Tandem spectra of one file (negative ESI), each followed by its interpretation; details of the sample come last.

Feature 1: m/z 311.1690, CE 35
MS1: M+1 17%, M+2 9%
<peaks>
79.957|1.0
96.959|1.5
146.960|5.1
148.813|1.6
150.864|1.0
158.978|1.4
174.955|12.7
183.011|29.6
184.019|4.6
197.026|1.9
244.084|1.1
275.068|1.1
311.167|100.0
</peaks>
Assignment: Composition C17H27O3S-; not identified further. Likely class: Benzene and substituted derivatives. RT = 540 s.
Assigned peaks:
  183.011 C8H7O3S-
  184.019 C8H8O3S-•
  197.026 C9H9O3S-
  311.167 C17H27O3S- (precursor)

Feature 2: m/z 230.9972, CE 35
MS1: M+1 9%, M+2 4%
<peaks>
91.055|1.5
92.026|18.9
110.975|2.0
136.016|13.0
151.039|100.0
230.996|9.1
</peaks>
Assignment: Likely formula C8H8O6S ([M-H]-, ion C8H7O6S-). RT = 562 s.
Assigned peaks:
  92.026 C6H4O-•
  136.016 C7H4O3-•
  151.039 C8H7O3- (SO3 lost)
  230.996 C8H7O6S- (precursor)
Structure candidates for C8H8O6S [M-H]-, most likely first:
  0.49 methyl-4-hydroxybenzoate O-sulfate, COC(=O)c1ccc(OS(=O)(=O)O)cc1
  0.04 Vanillin-4-sulfate, COc1cc(C=O)ccc1OS(=O)(=O)O
  0.03 COC(=O)c1cccc(OS(=O)(=O)O)c1 (in silico)
  0.44 something else

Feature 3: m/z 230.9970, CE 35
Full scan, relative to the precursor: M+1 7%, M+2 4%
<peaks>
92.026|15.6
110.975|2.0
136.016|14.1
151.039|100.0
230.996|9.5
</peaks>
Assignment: Likely formula C8H8O6S ([M-H]-, ion C8H7O6S-). RT = 530 s.
Assigned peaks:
  92.026 C6H4O-•
  136.016 C7H4O3-•
  151.039 C8H7O3- (SO3 lost)
  230.996 C8H7O6S- (precursor)
Structure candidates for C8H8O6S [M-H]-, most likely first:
  0.49 methyl-4-hydroxybenzoate O-sulfate, COC(=O)c1ccc(OS(=O)(=O)O)cc1
  0.04 Vanillin-4-sulfate, COc1cc(C=O)ccc1OS(=O)(=O)O
  0.03 COC(=O)c1cccc(OS(=O)(=O)O)c1 (in silico)
  0.44 something else

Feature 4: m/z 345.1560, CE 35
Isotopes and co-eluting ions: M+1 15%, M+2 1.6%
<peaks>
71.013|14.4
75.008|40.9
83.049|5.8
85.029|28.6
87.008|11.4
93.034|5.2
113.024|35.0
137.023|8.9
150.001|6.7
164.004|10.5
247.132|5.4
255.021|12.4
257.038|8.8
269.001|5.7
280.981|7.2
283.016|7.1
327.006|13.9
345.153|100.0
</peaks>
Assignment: Likely formula C16H26O8 ([M-H]-, ion C16H25O8-). RT = 546 s.
Assigned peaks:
  71.013 C3H3O2-
  75.008 C2H3O3-
  83.049 C5H7O-
  85.029 C4H5O2-
  87.008 C3H3O3-
  93.034 C6H5O-
  113.024 C5H5O3-
  137.023 C7H5O3-
  247.132 C15H19O3- (CH6O5 lost)
  345.153 C16H25O8- (precursor)

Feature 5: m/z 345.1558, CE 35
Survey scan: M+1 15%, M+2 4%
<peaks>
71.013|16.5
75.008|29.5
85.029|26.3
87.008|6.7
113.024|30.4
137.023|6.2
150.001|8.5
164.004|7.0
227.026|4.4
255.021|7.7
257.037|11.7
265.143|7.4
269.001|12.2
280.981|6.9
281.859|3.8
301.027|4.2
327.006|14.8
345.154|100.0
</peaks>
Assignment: Likely formula C16H26O8 ([M-H]-, ion C16H25O8-). RT = 536 s.
Assigned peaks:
  71.013 C3H3O2-
  75.008 C2H3O3-
  85.029 C4H5O2-
  87.008 C3H3O3-
  113.024 C5H5O3-
  137.023 C7H5O3-
  265.143 C15H21O4- (CH4O4 lost)
  345.154 C16H25O8- (precursor)

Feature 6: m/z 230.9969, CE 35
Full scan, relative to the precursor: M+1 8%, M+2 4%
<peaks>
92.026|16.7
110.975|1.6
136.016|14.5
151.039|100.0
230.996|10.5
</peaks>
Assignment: Likely formula C8H8O6S ([M-H]-, ion C8H7O6S-). RT = 525 s.
Assigned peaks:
  92.026 C6H4O-•
  136.016 C7H4O3-•
  151.039 C8H7O3- (SO3 lost)
  230.996 C8H7O6S- (precursor)
Structure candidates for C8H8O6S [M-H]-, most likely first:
  0.49 methyl-4-hydroxybenzoate O-sulfate, COC(=O)c1ccc(OS(=O)(=O)O)cc1
  0.04 Vanillin-4-sulfate, COc1cc(C=O)ccc1OS(=O)(=O)O
  0.03 COC(=O)c1cccc(OS(=O)(=O)O)c1 (in silico)
  0.44 something else

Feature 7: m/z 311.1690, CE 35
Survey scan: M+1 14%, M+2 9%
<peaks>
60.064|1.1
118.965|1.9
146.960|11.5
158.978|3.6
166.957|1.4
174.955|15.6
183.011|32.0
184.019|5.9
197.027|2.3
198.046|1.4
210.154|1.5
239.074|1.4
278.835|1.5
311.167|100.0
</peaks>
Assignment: Composition C17H27O3S-; not identified further. RT = 551 s.
Assigned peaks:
  183.011 C8H7O3S-
  184.019 C8H8O3S-•
  197.027 C9H9O3S-
  239.074 C12H15O3S- (C5H12 lost)
  311.167 C17H27O3S- (precursor)

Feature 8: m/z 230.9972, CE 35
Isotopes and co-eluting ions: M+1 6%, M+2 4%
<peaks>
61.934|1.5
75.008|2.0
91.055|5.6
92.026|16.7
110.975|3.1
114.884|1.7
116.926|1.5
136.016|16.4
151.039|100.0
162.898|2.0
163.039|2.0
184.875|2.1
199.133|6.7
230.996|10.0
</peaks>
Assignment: Likely formula C8H8O6S ([M-H]-, ion C8H7O6S-). RT = 556 s.
Assigned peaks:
  91.055 C7H7-
  92.026 C6H4O-•
  136.016 C7H4O3-•
  151.039 C8H7O3- (SO3 lost)
  230.996 C8H7O6S- (precursor)
Structure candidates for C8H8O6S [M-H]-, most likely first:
  0.49 methyl-4-hydroxybenzoate O-sulfate, COC(=O)c1ccc(OS(=O)(=O)O)cc1
  0.04 Vanillin-4-sulfate, COc1cc(C=O)ccc1OS(=O)(=O)O
  0.03 COC(=O)c1cccc(OS(=O)(=O)O)c1 (in silico)
  0.44 something else

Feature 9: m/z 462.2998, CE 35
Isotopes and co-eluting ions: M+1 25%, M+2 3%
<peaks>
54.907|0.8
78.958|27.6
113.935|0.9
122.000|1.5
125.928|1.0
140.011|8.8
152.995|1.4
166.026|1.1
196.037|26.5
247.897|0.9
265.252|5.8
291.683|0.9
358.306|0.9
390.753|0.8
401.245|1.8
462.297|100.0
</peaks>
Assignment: Composition C23H45NO6P-; not identified further. Likely class: Glycerophospholipids. RT = 538 s.
Assigned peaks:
  78.958 O3P-
  122.000 C2H5NO3P-
  140.011 C2H7NO4P-
  152.995 C3H6O5P-
  196.037 C5H11NO5P-
  265.252 C18H33O-
  401.245 C21H38O5P- (C2H7NO lost)
  462.297 C23H45NO6P- (precursor)

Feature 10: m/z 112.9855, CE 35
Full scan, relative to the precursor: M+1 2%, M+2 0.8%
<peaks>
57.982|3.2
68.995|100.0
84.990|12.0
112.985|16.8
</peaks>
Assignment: Likely formula C2HF3O2 ([M-H]-, ion C2F3O2-). RT = 526 s.
Assigned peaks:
  68.995 CF3- (CO2 lost)
  84.990 CF3O- (CO lost)
  112.985 C2F3O2- (precursor)
Structure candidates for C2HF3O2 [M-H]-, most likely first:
  0.49 Trifluoroacetic acid, O=C(O)C(F)(F)F
  0.16 2,2-difluoro-2-hydroxyacetyl fluoride, O=C(F)C(O)(F)F
  0.35 something else

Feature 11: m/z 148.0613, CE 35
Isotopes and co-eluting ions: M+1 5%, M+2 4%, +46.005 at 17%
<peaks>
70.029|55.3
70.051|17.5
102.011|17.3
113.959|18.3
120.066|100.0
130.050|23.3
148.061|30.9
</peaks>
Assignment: Tentative composition C5H10NO4-. RT = 543 s.
Assigned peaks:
  70.029 C3H4NO- (C2H6O3 lost)
  120.066 C4H10NO3- (CO lost)
  130.050 C5H8NO3- (H2O lost)
  148.061 C5H10NO4- (precursor)
Structure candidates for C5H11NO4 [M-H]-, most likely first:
  0.36 N-[1,3-dihydroxy-2-(hydroxymethyl)propan-2-yl]formamide, O=CNC(CO)(CO)CO
  0.10 N-(2,3,4-trihydroxybutyl)formamide, O=CNCC(O)C(O)CO
  0.04 N-(1,3,4-trihydroxybutan-2-yl)formamide, O=CNC(CO)C(O)CO
  0.50 something else

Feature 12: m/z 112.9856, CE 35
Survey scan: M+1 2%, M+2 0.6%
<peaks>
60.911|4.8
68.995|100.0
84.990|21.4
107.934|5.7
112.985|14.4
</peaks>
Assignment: Likely formula C2HF3O2 ([M-H]-, ion C2F3O2-). RT = 552 s.
Assigned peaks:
  68.995 CF3- (CO2 lost)
  84.990 CF3O- (CO lost)
  112.985 C2F3O2- (precursor)
Structure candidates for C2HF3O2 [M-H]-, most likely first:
  0.41 Trifluoroacetic acid, O=C(O)C(F)(F)F
  0.23 2,2-difluoro-2-hydroxyacetyl fluoride, O=C(F)C(O)(F)F
  0.03 difluoromethyl carbonofluoridate, O=C(F)OC(F)F
  0.33 something else

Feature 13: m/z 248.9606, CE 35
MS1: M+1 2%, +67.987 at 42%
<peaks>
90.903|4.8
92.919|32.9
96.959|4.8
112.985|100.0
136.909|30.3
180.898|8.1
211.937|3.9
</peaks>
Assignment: No annotation. RT = 536 s

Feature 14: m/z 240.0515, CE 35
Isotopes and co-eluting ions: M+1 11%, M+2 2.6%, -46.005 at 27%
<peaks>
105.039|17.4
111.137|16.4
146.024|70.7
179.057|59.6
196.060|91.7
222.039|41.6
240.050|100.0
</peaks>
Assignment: Composition C10H10NO6-; not identified further. RT = 552 s.
Assigned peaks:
  179.057 C9H9NO3-•
  196.060 C9H10NO4- (CO2 lost)
  222.039 C10H8NO5- (H2O lost)
  240.050 C10H10NO6- (precursor)

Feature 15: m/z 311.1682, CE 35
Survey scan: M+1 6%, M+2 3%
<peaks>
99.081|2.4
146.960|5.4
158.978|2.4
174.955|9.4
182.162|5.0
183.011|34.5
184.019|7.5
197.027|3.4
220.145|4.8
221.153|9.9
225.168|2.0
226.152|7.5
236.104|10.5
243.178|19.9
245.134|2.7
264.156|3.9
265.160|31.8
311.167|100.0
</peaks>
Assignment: Composition C17H27O3S-; not identified further. Likely class: Benzene and substituted derivatives. RT = 559 s.
Assigned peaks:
  99.081 C6H11O-
  183.011 C8H7O3S-
  184.019 C8H8O3S-•
  197.027 C9H9O3S-
  220.145 C14H20O2-•
  221.153 C14H21O2- (C3H6OS lost)
  311.167 C17H27O3S- (precursor)

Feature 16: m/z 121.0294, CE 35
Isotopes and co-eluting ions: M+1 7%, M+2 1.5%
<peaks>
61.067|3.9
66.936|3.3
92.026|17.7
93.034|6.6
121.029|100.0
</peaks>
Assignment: Likely formula C7H6O2 ([M-H]-, ion C7H5O2-). RT = 532 s.
Assigned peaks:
  92.026 C6H4O-•
  93.034 C6H5O- (CO lost)
  121.029 C7H5O2- (precursor)
Structure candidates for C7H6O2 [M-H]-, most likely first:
  0.48 4-hydroxybenzaldehyde, O=Cc1ccc(O)cc1
  0.19 3-Hydroxybenzaldehyde, O=Cc1cccc(O)c1
  0.05 2-Hydroxybenzaldehyde, O=Cc1ccccc1O
  0.28 something else

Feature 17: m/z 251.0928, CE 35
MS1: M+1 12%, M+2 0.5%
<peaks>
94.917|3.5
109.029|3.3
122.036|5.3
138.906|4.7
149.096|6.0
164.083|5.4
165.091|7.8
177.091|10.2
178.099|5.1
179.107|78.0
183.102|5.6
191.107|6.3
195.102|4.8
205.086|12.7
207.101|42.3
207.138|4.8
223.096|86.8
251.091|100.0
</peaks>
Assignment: Composition C13H15O5-; not identified further. RT = 549 s.
Assigned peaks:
  149.096 C10H13O-
  165.091 C10H13O2- (C3H2O3 lost)
  177.091 C11H13O2- (C2H2O3 lost)
  179.107 C11H15O2- (C2O3 lost)
  195.102 C11H15O3- (C2O2 lost)
  205.086 C12H13O3- (CH2O2 lost)
  207.101 C12H15O3- (CO2 lost)
  223.096 C12H15O4- (CO lost)
  251.091 C13H15O5- (precursor)

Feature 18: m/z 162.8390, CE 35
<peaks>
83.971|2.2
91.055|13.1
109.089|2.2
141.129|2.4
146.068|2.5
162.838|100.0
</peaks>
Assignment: No annotation. RT = 527 s

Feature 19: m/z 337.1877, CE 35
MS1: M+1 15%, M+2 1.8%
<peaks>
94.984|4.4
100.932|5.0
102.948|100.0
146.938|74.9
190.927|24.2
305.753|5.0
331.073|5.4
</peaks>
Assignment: Unknown. RT = 560 s

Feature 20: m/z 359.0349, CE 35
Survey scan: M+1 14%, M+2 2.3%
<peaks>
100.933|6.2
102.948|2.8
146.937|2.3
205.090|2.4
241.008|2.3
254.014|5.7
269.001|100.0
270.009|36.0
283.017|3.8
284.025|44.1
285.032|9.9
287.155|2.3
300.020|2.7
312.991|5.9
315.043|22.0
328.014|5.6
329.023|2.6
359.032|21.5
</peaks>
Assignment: Not annotated. RT = 546 s

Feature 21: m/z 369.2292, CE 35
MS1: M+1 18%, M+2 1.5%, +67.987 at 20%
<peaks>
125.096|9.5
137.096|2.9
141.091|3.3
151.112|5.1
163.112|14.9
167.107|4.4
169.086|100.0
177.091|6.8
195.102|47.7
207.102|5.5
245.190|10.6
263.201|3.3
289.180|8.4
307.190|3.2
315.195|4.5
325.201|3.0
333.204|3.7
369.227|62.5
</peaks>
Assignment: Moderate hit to TXB2, O1C(O)CC(O)C(CC=CCCCC(=O)O)C1C=CC(O)CCCCC; C20H34O6 as [M-H]-. The formula is firmer than the structure. Compound class: Lipids and lipid-like molecules > Fatty Acyls. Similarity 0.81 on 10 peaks. RT = 559 s.
Assigned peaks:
  125.096 C8H13O-
  141.091 C8H13O2-
  151.112 C10H15O-
  163.112 C11H15O-
  167.107 C10H15O2-
  169.086 C9H13O3-
  177.091 C11H13O2-
  195.102 C11H15O3-
  289.180 C18H25O3- (C2H8O3 lost)
  369.227 C20H33O6- (precursor)

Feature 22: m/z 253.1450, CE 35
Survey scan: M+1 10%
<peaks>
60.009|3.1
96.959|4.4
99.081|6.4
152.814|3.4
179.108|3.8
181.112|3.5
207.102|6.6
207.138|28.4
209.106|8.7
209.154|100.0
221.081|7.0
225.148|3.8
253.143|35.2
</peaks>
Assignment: Composition C14H21O4-; not identified further. RT = 560 s.
Assigned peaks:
  99.081 C6H11O-
  207.102 C12H15O3- (C2H6O lost)
  207.138 C13H19O2- (CH2O2 lost)
  209.154 C13H21O2- (CO2 lost)
  253.143 C14H21O4- (precursor)

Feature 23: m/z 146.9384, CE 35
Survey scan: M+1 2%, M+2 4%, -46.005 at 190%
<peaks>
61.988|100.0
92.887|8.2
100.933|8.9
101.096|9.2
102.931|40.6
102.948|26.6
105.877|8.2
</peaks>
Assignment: Unknown. RT = 528 s

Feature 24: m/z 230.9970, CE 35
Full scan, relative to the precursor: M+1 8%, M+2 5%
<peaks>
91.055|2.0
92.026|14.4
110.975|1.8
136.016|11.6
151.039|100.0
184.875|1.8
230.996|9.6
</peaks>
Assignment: Likely formula C8H8O6S ([M-H]-, ion C8H7O6S-). RT = 550 s.
Assigned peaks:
  92.026 C6H4O-•
  136.016 C7H4O3-•
  151.039 C8H7O3- (SO3 lost)
  230.996 C8H7O6S- (precursor)
Structure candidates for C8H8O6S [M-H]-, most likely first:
  0.49 methyl-4-hydroxybenzoate O-sulfate, COC(=O)c1ccc(OS(=O)(=O)O)cc1
  0.04 Vanillin-4-sulfate, COc1cc(C=O)ccc1OS(=O)(=O)O
  0.03 COC(=O)c1cccc(OS(=O)(=O)O)c1 (in silico)
  0.44 something else

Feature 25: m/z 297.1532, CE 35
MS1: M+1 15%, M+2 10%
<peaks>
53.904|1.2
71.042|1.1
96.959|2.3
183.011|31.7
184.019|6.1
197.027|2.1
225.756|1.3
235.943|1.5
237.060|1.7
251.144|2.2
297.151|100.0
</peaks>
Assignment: Likely formula C16H26O3S ([M-H]-, ion C16H25O3S-). Likely class: Benzene and substituted derivatives. RT = 540 s.
Assigned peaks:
  183.011 C8H7O3S-
  184.019 C8H8O3S-•
  197.027 C9H9O3S-
  297.151 C16H25O3S- (precursor)
Structure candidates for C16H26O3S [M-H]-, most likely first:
  0.18 4-decan-3-ylbenzenesulfonic acid, CCCCCCCC(CC)c1ccc(S(=O)(=O)O)cc1
  0.07 4-decan-2-ylbenzenesulfonic acid, CCCCCCCCC(C)c1ccc(S(=O)(=O)O)cc1
  0.05 4-decylbenzenesulfonic acid, CCCCCCCCCCc1ccc(S(=O)(=O)O)cc1
  0.04 4-decan-5-ylbenzenesulfonic acid, CCCCCC(CCCC)c1ccc(S(=O)(=O)O)cc1
  0.04 C10-LAS, CCCCCCC(CCC)c1ccc(S(=O)(=O)O)cc1
  0.62 something else

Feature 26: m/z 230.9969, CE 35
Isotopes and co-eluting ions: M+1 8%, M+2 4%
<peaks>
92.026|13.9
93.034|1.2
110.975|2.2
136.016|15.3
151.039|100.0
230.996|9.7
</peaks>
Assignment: Likely formula C8H8O6S ([M-H]-, ion C8H7O6S-). RT = 540 s.
Assigned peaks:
  92.026 C6H4O-•
  136.016 C7H4O3-•
  151.039 C8H7O3- (SO3 lost)
  230.996 C8H7O6S- (precursor)
Structure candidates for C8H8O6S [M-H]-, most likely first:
  0.49 methyl-4-hydroxybenzoate O-sulfate, COC(=O)c1ccc(OS(=O)(=O)O)cc1
  0.04 Vanillin-4-sulfate, COc1cc(C=O)ccc1OS(=O)(=O)O
  0.03 COC(=O)c1cccc(OS(=O)(=O)O)c1 (in silico)
  0.44 something else

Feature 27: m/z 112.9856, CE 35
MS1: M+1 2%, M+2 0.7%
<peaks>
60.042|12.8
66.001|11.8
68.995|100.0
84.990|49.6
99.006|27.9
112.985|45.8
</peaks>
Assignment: Likely formula C2HF3O2 ([M-H]-, ion C2F3O2-). Likely class: Carboxylic acids and derivatives. RT = 557 s.
Assigned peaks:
  68.995 CF3- (CO2 lost)
  84.990 CF3O- (CO lost)
  112.985 C2F3O2- (precursor)
Structure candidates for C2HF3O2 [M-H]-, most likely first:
  0.41 Trifluoroacetic acid, O=C(O)C(F)(F)F
  0.18 2,2-difluoro-2-hydroxyacetyl fluoride, O=C(F)C(O)(F)F
  0.03 difluoromethyl carbonofluoridate, O=C(F)OC(F)F
  0.38 something else

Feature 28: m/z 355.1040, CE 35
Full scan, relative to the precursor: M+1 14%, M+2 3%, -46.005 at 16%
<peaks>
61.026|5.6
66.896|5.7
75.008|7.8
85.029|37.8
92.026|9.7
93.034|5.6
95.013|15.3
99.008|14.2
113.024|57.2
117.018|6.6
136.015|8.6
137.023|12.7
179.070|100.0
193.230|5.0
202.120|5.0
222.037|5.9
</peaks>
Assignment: Composition C16H19O9-; not identified further. RT = 530 s.
Assigned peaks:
  75.008 C2H3O3-
  85.029 C4H5O2-
  93.034 C6H5O-
  95.013 C5H3O2-
  99.008 C4H3O3-
  113.024 C5H5O3-
  117.018 C4H5O4-
  137.023 C7H5O3-
  179.070 C10H11O3-

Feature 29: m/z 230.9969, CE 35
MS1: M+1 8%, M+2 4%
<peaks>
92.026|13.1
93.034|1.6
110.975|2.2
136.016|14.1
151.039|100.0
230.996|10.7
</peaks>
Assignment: Likely formula C8H8O6S ([M-H]-, ion C8H7O6S-). RT = 535 s.
Assigned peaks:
  92.026 C6H4O-•
  136.016 C7H4O3-•
  151.039 C8H7O3- (SO3 lost)
  230.996 C8H7O6S- (precursor)
Structure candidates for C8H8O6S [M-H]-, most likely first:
  0.49 methyl-4-hydroxybenzoate O-sulfate, COC(=O)c1ccc(OS(=O)(=O)O)cc1
  0.04 Vanillin-4-sulfate, COc1cc(C=O)ccc1OS(=O)(=O)O
  0.03 COC(=O)c1cccc(OS(=O)(=O)O)c1 (in silico)
  0.44 something else

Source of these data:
Source: Homo sapiens
Mass spectrometer: Thermo Fusion Tribrid Orbitrap
Study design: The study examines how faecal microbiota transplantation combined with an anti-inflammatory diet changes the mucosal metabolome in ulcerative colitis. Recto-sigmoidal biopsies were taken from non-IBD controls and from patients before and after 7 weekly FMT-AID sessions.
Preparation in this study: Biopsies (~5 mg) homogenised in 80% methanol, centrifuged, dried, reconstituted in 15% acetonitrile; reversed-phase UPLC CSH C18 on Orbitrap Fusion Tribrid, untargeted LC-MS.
Sample: treatment: none (non-IBD control); clinical group: non-IBD control; material: colon biopsy; sample source: Biopsy
Project: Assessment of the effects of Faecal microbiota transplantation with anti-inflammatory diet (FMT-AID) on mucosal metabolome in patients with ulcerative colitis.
